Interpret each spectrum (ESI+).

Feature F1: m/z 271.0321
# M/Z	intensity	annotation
92.0489	11	C6H6N+ from *c1ccc(N)cc1
108.0434	17
116.0276	4	C3H6N3S+
156.0110	100	C6H6NO2S+ from *S(=O)(=O)c1ccc(N)cc1
157.0134	8
158.0092	3	C6H8NS2+
271.0321	47	precursor
Interpretation: Level 2: sulfamethizole | C9H10N4O2S2 | [M+H]+ | Cc1nnc(NS(=O)(=O)c2ccc(N)cc2)s1. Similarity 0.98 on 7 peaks. Elutes at 2.2 min.

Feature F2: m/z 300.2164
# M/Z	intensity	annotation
85.0282	50	C4H5O2+
123.1218	5
139.1055	8
143.0005	5
144.1010	5	C7H14NO2+
171.1028	5	C9H15O3+
195.0661	5
222.0007	5
235.0614	5
241.1078	5
241.1426	23	C13H21O4+ (C3H9N lost)
257.2436	5
282.1231	11
300.2158	100	precursor
Interpretation: acylcarnitine; CAR 9:1; C16H29NO4; [M+H]+. Double-bond position and branching are not determined. Elutes at 3.4 min.

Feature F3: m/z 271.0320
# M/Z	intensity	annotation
92.0487	13	C6H6N+ from *c1ccc(N)cc1
108.0440	14	C6H6NO+
116.0295	4
156.0112	100	C6H6NO2S+ from *S(=O)(=O)c1ccc(N)cc1
157.0142	9
271.0323	39	precursor
Interpretation: Putatively sulfamethizole (C9H10N4O2S2, [M+H]+): Cc1nnc(NS(=O)(=O)c2ccc(N)cc2)s1. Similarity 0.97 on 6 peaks. Elutes at 2.2 min.

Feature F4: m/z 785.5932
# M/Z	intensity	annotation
161.1335	3
203.1801	4
215.1817	5
221.1528	4
229.1892	4
339.2665	8	C24H35O+
357.2795	100	C24H37O2+
358.2836	31
359.2833	5
375.2869	20	C24H39O3+
376.2926	9
767.5717	3
785.5987	16	precursor
Interpretation: The ion is C48H81O8+. Estimated probability 1.00. Elutes at 5.3 min.
Candidates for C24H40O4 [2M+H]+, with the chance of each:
- ChenoDeoxyCholic acid, CC(CCC(=O)O)C1CCC2C3C(O)CC4CC(O)CCC4(C)C3CCC12C 30%
- Hyodeoxycholic acid, CC(CCC(=O)O)C1CCC2C3CC(O)C4CC(O)CCC4(C)C3CCC12C 6%
- not listed 64%

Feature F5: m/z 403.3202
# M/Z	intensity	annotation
101.0592	7	C5H9O2+
129.0886	12
133.1001	12	C10H13+
159.1167	9	C12H15+
185.1336	9	C14H17+
199.1497	10	C15H19+
214.1716	8
239.1790	12
253.1952	7
367.2902	9
372.7977	7
385.3106	100	C26H41O2+ (H2O lost)
386.3163	26
403.3233	39	precursor
Interpretation: The ion is C26H43O3+. Estimated probability 0.96. Elutes at 4.4 min.

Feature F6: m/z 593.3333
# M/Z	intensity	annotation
124.0759	17	C7H10NO+
164.0705	7	C9H10NO2+
180.1021	100	C10H14NO2+
181.1075	7
301.1547	24	C17H21N2O3+
302.1609	10
303.1727	83
304.1771	21
343.1663	34	C19H23N2O4+
344.1720	11
466.2307	7	C26H32N3O5+
468.2473	33	C26H34N3O5+
591.3120	20
593.3315	20	precursor
Interpretation: C33H45N4O6+; most likely C33H44N4O6 as [M+H]+. No structure assigned. Class: Tetrapyrroles and derivatives. Estimated probability 0.97. Elutes at 4.6 min.
Candidates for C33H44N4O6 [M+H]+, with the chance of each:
- Urobilinogen, CCC1=C(C)C(Cc2[nH]c(Cc3[nH]c(CC4NC(=O)C(C)=C4CC)c(C)c3CCC(=O)O)c(CCC(=O)O)c2C)NC1=O 47%
- CCC1=C(C)C(Cc2[nH]c(Cc3[nH]c(CC4NC(=O)C(CC)=C4C)c(C)c3CCC(=O)O)c(CCC(=O)O)c2C)NC1=O 14%
- not listed 39%

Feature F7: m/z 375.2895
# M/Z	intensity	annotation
95.0839	7
109.1014	5	C8H13+
147.1181	6	C11H15+
149.1311	8
163.1481	8	C12H19+
193.1238	6	C12H17O2+
201.1631	6	C15H21+
207.1387	6	C13H19O2+
215.1782	12	C16H23+
221.1512	7
247.1723	6
357.2793	100	C24H37O2+ (H2O lost)
358.2830	22
359.2905	5
Interpretation: The ion is C24H39O3+. Estimated probability 1.00. Elutes at 5.2 min.

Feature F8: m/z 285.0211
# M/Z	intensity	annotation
92.0479	15
108.0434	12
109.0475	3
156.0113	100	C6H6NO2S+ from *S(=O)(=O)c1ccc(N)cc1
157.0146	4
158.0060	5
285.0221	41	precursor
Interpretation: Sulfachloropyridazine, Nc1ccc(S(=O)(=O)Nc2ccc(Cl)nn2)cc1; C10H9ClN4O2S, [M+H]+. No standard was run. Estimated probability 0.91. Elutes at 2.5 min.
Candidates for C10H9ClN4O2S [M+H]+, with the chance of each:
- Sulfachloropyridazine, Nc1ccc(S(=O)(=O)Nc2ccc(Cl)nn2)cc1 91%
- Sulfaclozine, Nc1ccc(S(=O)(=O)Nc2cncc(Cl)n2)cc1 4%
- not listed 5%

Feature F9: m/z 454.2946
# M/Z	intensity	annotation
79.9554	20
143.0309	20
216.0635	33	C5H15NO6P+
282.2769	24
291.1983	21
304.1260	20
313.2768	95
314.2693	26	C18H36NO3+
330.9277	17
366.2678	19
377.6616	18
381.1481	20
392.8932	23
454.2979	100	precursor
Interpretation: LPE 16:0, C21H44NO7P, [M+H]+; lysophosphatidylethanolamine by its class-specific fragments. Elutes at 5.9 min.

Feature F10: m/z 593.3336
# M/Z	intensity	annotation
124.0758	5	C7H10NO+
164.0706	3
180.1021	71	C10H14NO2+
181.1056	7
303.1705	100	C17H23N2O3+
304.1734	17
343.1651	12	C19H23N2O4+
344.1736	7
468.2491	16	C26H34N3O5+
469.2499	5
593.3340	24	precursor
Interpretation: C33H45N4O6+; most likely C33H44N4O6 as [M+H]+. No structure assigned. Estimated probability 0.99. Elutes at 4.7 min.
Candidates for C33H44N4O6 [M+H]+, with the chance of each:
- Urobilinogen, CCC1=C(C)C(Cc2[nH]c(Cc3[nH]c(CC4NC(=O)C(C)=C4CC)c(C)c3CCC(=O)O)c(CCC(=O)O)c2C)NC1=O 47%
- CCC1=C(C)C(Cc2[nH]c(Cc3[nH]c(CC4NC(=O)C(CC)=C4C)c(C)c3CCC(=O)O)c(CCC(=O)O)c2C)NC1=O 14%
- not listed 39%

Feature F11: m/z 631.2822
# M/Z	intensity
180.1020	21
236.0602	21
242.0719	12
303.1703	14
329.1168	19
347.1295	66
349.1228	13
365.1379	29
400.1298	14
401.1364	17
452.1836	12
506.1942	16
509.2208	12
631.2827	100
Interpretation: No annotation. Elutes at 4.7 min.

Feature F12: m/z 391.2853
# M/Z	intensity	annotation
121.1029	9
149.1349	10
171.1108	8
175.1498	9
211.1507	10
229.1604	7	C16H21O+
247.1702	21	C16H23O2+
295.2317	7
337.2569	12
355.2631	100	C24H35O2+ (2 H2O lost)
356.2720	29
359.9913	7
373.2717	25	C24H37O3+ (H2O lost)
374.2827	17
Interpretation: The ion is C24H39O4+. Class: Steroids and steroid derivatives. Estimated probability 1.00. Elutes at 4.2 min.
Candidates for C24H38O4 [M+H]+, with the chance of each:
- 3a,7k-chenodeoxy-cholic-acid, CC(CCC(=O)O)C1CCC2C3C(=O)CC4CC(O)CCC4(C)C3CCC12C 7%
- 3beta-Hydroxy-11-oxo-5beta-cholan-24-oic Acid, CC(CCC(=O)O)C1CCC2C3CCC4CC(O)CCC4(C)C3C(=O)CC12C 3%
- not listed 90%

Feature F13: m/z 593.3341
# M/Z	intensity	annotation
124.0758	5	C7H10NO+
180.1023	68	C10H14NO2+
181.1052	6
303.1701	100	C17H23N2O3+
304.1731	19
343.1645	13	C19H23N2O4+
344.1704	7
468.2509	16
469.2523	5
593.3324	25	precursor
Interpretation: C33H45N4O6+; most likely C33H44N4O6 as [M+H]+. No structure assigned. Class: Tetrapyrroles and derivatives. Estimated probability 0.99. Elutes at 4.7 min.
Candidates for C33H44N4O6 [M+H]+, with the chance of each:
- Urobilinogen, CCC1=C(C)C(Cc2[nH]c(Cc3[nH]c(CC4NC(=O)C(C)=C4CC)c(C)c3CCC(=O)O)c(CCC(=O)O)c2C)NC1=O 47%
- CCC1=C(C)C(Cc2[nH]c(Cc3[nH]c(CC4NC(=O)C(CC)=C4C)c(C)c3CCC(=O)O)c(CCC(=O)O)c2C)NC1=O 14%
- not listed 39%

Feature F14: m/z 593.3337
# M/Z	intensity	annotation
124.0747	6
180.1019	67	C10H14NO2+
181.1043	7
303.1711	100	C17H23N2O3+
304.1745	17
343.1647	11	C19H23N2O4+
344.1734	6
468.2498	15
469.2533	5
593.3333	23	precursor
Interpretation: C33H45N4O6+; most likely C33H44N4O6 as [M+H]+. No structure assigned. Estimated probability 0.99. Elutes at 4.7 min.
Candidates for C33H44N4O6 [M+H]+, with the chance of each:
- Urobilinogen, CCC1=C(C)C(Cc2[nH]c(Cc3[nH]c(CC4NC(=O)C(C)=C4CC)c(C)c3CCC(=O)O)c(CCC(=O)O)c2C)NC1=O 47%
- CCC1=C(C)C(Cc2[nH]c(Cc3[nH]c(CC4NC(=O)C(CC)=C4C)c(C)c3CCC(=O)O)c(CCC(=O)O)c2C)NC1=O 14%
- not listed 39%

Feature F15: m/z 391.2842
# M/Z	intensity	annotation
135.1189	15
145.1058	11
185.1344	15
215.1812	12	C16H23+
273.1931	8
337.2549	21	C24H33O+ (3 H2O lost)
349.0086	8
355.2633	100	C24H35O2+ (2 H2O lost)
356.2649	22
358.0074	8
373.2753	50	C24H37O3+ (H2O lost)
374.2743	9
375.2899	9
391.2838	17	precursor
Interpretation: The ion is C24H39O4+. Estimated probability 1.00. Elutes at 4.0 min.
Candidates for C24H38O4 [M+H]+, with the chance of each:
- 3a,7k-chenodeoxy-cholic-acid, CC(CCC(=O)O)C1CCC2C3C(=O)CC4CC(O)CCC4(C)C3CCC12C 10%
- 3beta-Hydroxy-11-oxo-5beta-cholan-24-oic Acid, CC(CCC(=O)O)C1CCC2C3CCC4CC(O)CCC4(C)C3C(=O)CC12C 4%
- not listed 86%

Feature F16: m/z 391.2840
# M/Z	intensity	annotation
135.1202	11
159.1185	16
161.1354	10
199.1493	7	C15H19+
247.1691	14	C16H23O2+
261.1960	8
273.1842	7	C18H25O2+
298.8605	7
337.2543	15	C24H33O+ (3 H2O lost)
355.2646	100	C24H35O2+ (2 H2O lost)
356.2668	33
373.2768	38	C24H37O3+ (H2O lost)
374.2716	12
391.2801	17	precursor
Interpretation: The ion is C24H39O4+. Estimated probability 1.00. Elutes at 4.2 min.

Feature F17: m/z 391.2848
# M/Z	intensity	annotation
119.0853	12	C9H11+
132.0922	14
133.0985	16
147.1133	10
199.1443	9
207.1386	10	C13H19O2+
213.1665	16
260.1768	13
325.0851	11
355.2622	100	C24H35O2+ (2 H2O lost)
356.2320	10
356.2738	24
373.2756	69	C24H37O3+ (H2O lost)
374.2726	25
Interpretation: The ion is C24H39O4+. Estimated probability 1.00. Elutes at 4.5 min.

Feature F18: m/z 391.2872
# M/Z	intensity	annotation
187.1495	11	C14H19+
198.1452	10
209.1300	16
215.1821	12
227.1868	9
285.1776	10
309.2596	34	C23H33+ (CH6O4 lost)
310.2618	20
319.2385	14
329.1884	11
355.2651	100	C24H35O2+ (2 H2O lost)
356.2693	17
373.2717	22	C24H37O3+ (H2O lost)
391.2815	13	precursor
Interpretation: The ion is C24H39O4+. Estimated probability 0.93. Elutes at 4.9 min.

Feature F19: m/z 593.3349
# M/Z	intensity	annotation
164.0730	5
179.8062	5
180.1019	82	C10H14NO2+
181.1067	18
301.1551	20	C17H21N2O3+
303.1711	100	C17H23N2O3+
304.1764	18
343.1669	34
344.1777	14	C22H22N3O+
362.0615	4
466.2236	4	C27H32NO6+
468.2452	7
591.3169	14
593.3351	22	precursor
Interpretation: C33H45N4O6+; most likely C33H44N4O6 as [M+H]+. No structure assigned. Class: Tetrapyrroles and derivatives. Estimated probability 0.96. Elutes at 4.6 min.
Candidates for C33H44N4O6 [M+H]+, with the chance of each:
- Urobilinogen, CCC1=C(C)C(Cc2[nH]c(Cc3[nH]c(CC4NC(=O)C(C)=C4CC)c(C)c3CCC(=O)O)c(CCC(=O)O)c2C)NC1=O 47%
- CCC1=C(C)C(Cc2[nH]c(Cc3[nH]c(CC4NC(=O)C(CC)=C4C)c(C)c3CCC(=O)O)c(CCC(=O)O)c2C)NC1=O 14%
- not listed 39%

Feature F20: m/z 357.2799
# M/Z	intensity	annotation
95.0861	7	C7H11+
121.1014	8	C9H13+
147.1160	6	C11H15+
149.1338	5	C11H17+
161.1351	5
175.1481	7	C13H19+
195.1374	9	C12H19O2+
201.1650	5	C15H21+
215.1804	13	C16H23+
221.1530	7	C14H21O2+
257.2266	7	C19H29+
275.2068	7
339.2722	5
357.2777	100	precursor
Interpretation: The ion is C24H37O2+. Estimated probability 1.00. Elutes at 4.4 min.

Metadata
Source: Homo sapiens
Instrument: impact
Study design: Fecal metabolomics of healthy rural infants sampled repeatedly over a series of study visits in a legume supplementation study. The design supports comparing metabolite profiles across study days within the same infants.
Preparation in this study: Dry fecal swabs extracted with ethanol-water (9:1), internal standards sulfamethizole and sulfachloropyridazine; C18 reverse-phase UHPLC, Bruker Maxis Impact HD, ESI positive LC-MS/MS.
Sample metadata: time: day 6; material: feces; clinical group: healthy; extract: ethanol-water (9:1); method: C18 reverse phase, ESI positive, Maxis Impact HD
Dataset: Malawi Legume Study
